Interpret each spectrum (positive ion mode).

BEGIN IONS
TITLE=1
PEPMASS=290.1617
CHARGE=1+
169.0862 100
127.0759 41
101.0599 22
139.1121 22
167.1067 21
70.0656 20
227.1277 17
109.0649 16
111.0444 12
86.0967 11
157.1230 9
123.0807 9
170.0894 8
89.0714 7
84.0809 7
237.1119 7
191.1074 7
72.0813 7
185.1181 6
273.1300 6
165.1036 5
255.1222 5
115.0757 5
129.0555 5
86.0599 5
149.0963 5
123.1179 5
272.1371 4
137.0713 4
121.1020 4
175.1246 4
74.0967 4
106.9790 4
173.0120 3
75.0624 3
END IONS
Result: Composition C13H24NO6+; not identified further. tR 1.9 min.
Annotated peaks: 101.0599: C5H9O2+ | 109.0649: C7H9O+ | 111.0444: C6H7O2+ | 115.0757: C6H11O2+ | 123.0807: C8H11O+ | 123.1179: C9H15+ | 127.0759: C7H11O2+ | 129.0555: C6H9O3+ | 139.1121: C9H15O+ | 149.0963: C10H13O+ | 157.1230: C9H17O2+ | 167.1067: C10H15O2+ | 169.0862: C9H13O3+ | 185.1181: C10H17O3+ | 191.1074: C12H15O2+ (loss of CH9NO4) | 227.1277: C12H19O4+ (loss of CH5NO2) | 237.1119: C13H17O4+ (loss of 2 H2O + NH3)

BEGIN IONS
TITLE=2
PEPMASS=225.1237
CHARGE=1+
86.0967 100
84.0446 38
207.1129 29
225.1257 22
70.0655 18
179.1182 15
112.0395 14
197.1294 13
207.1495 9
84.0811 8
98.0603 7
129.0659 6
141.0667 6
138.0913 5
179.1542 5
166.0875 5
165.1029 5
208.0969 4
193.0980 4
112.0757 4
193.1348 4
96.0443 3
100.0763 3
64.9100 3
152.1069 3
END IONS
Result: Composition C11H17N2O3+; not identified further. tR 1.9 min.
Annotated peaks: 70.0655: C4H8N+ | 84.0446: C4H6NO+ | 84.0811: C5H10N+ | 86.0967: C5H12N+ | 98.0603: C5H8NO+ | 112.0395: C5H6NO2+ | 129.0659: C5H9N2O2+ (loss of C6H8O) | 138.0913: C8H12NO+ (loss of C3H5NO2) | 141.0667: C6H9N2O2+ (loss of C5H8O) | 165.1029: C9H13N2O+ (loss of C2H4O2) | 166.0875: C9H12NO2+ (loss of C2H5NO) | 179.1182: C10H15N2O+ (loss of CH2O2) | 197.1294: C10H17N2O2+ (loss of CO) | 207.1129: C11H15N2O2+ (loss of H2O) | 208.0969: C11H14NO3+ (loss of NH3) | 225.1257: precursor

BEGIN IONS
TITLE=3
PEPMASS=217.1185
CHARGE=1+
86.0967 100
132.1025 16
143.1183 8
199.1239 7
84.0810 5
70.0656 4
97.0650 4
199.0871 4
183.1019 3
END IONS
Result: Ion C9H17N2O4+, likely [M+H]+ of C9H16N2O4; structure open. Likely class: Carboxylic acids and derivatives. tR 1.9 min.
Annotated peaks: 70.0656: C4H8N+ | 84.0810: C5H10N+ | 86.0967: C5H12N+ | 97.0650: C6H9O+ | 132.1025: C6H14NO2+ (loss of C3H3NO2) | 143.1183: C7H15N2O+ (loss of C2H2O3)
Candidates for C9H16N2O4 [M+H]+, with the chance of each: 2-[(2-formamidoacetyl)amino]-4-methylpentanoic acid, CC(C)CC(NC(=O)CNC=O)C(=O)O: 0.18 | not listed: 0.82

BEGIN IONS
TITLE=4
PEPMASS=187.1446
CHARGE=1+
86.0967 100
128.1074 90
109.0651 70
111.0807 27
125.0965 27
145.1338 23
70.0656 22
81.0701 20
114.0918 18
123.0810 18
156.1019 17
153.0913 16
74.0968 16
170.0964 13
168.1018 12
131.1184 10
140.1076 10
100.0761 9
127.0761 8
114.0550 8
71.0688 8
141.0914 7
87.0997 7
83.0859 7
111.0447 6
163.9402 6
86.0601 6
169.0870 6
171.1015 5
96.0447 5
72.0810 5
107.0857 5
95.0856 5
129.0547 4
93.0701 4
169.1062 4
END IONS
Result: Composition C9H19N2O2+; not identified further. tR 2.0 min.
Annotated peaks: 70.0656: C4H8N+ | 72.0810: C4H10N+ | 74.0968: C4H12N+ | 81.0701: C6H9+ | 83.0859: C6H11+ | 86.0601: C4H8NO+ | 86.0967: C5H12N+ | 93.0701: C7H9+ (loss of C2H10N2O2) | 95.0856: C7H11+ (loss of C2H8N2O2) | 96.0447: C5H6NO+ (loss of C4H13NO) | 100.0761: C5H10NO+ (loss of C4H9NO) | 107.0857: C8H11+ (loss of CH8N2O2) | 109.0651: C7H9O+ (loss of C2H10N2O) | 111.0807: C7H11O+ (loss of C2H8N2O) | 114.0550: C5H8NO2+ (loss of C4H11N) | 114.0918: C6H12NO+ (loss of C3H7NO) | 123.0810: C8H11O+ (loss of CH8N2O) | 125.0965: C8H13O+ (loss of CH6N2O) | 127.0761: C7H11O2+ (loss of C2H8N2) | 128.1074: C7H14NO+ (loss of C2H5NO) | 131.1184: C6H15N2O+ (loss of C3H4O) | 140.1076: C8H14NO+ (loss of CH5NO) | 141.0914: C8H13O2+ (loss of CH6N2) | 145.1338: C7H17N2O+ (loss of C2H2O) | 156.1019: C8H14NO2+ (loss of CH5N)

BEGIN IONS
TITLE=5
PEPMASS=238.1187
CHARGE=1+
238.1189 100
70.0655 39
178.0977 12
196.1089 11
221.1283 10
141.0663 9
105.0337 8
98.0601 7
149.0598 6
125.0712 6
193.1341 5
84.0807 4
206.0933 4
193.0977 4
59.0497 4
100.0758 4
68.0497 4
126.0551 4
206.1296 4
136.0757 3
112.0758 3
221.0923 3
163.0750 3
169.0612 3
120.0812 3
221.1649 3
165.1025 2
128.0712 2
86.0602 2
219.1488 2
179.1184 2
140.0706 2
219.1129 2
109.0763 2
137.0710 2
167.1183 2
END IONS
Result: Composition C11H16N3O3+; not identified further. tR 2.0 min.
Annotated peaks: 59.0497: C3H7O+ | 68.0497: C4H6N+ | 70.0655: C4H8N+ | 84.0807: C5H10N+ | 86.0602: C4H8NO+ | 98.0601: C5H8NO+ | 100.0758: C5H10NO+ | 105.0337: C7H5O+ | 109.0763: C6H9N2+ | 112.0758: C6H10NO+ | 120.0812: C8H10N+ | 125.0712: C6H9N2O+ | 126.0551: C6H8NO2+ | 128.0712: C6H10NO2+ | 136.0757: C8H10NO+ | 137.0710: C7H9N2O+ | 140.0706: C7H10NO2+ (loss of C4H6N2O) | 141.0663: C6H9N2O2+ (loss of C5H7NO) | 149.0598: C9H9O2+ (loss of C2H7N3O) | 163.0750: C10H11O2+ (loss of CH5N3O) | 165.1025: C9H13N2O+ (loss of C2H3NO2) | 167.1183: C9H15N2O+ (loss of C2HNO2) | 169.0612: C7H9N2O3+ (loss of C4H7N) | 178.0977: C9H12N3O+ (loss of C2H4O2) | 179.1184: C10H15N2O+ (loss of CHNO2) | 193.0977: C10H13N2O2+ (loss of CH3NO) | 196.1089: C9H14N3O2+ (loss of C2H2O) | 206.0933: C10H12N3O2+ (loss of CH4O) | 221.0923: C11H13N2O3+ (loss of NH3) | 238.1189: precursor

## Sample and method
Source: Homo sapiens
Instrument: Q Exactive
This injection: material: tooth crown (enamel and dentin); method: C18 LC-MS/MS positive mode DDA, Q Exactive; treatment: peroxymonosulfate bleaching
Dataset: phase 3 300 human teeth samples
Tags: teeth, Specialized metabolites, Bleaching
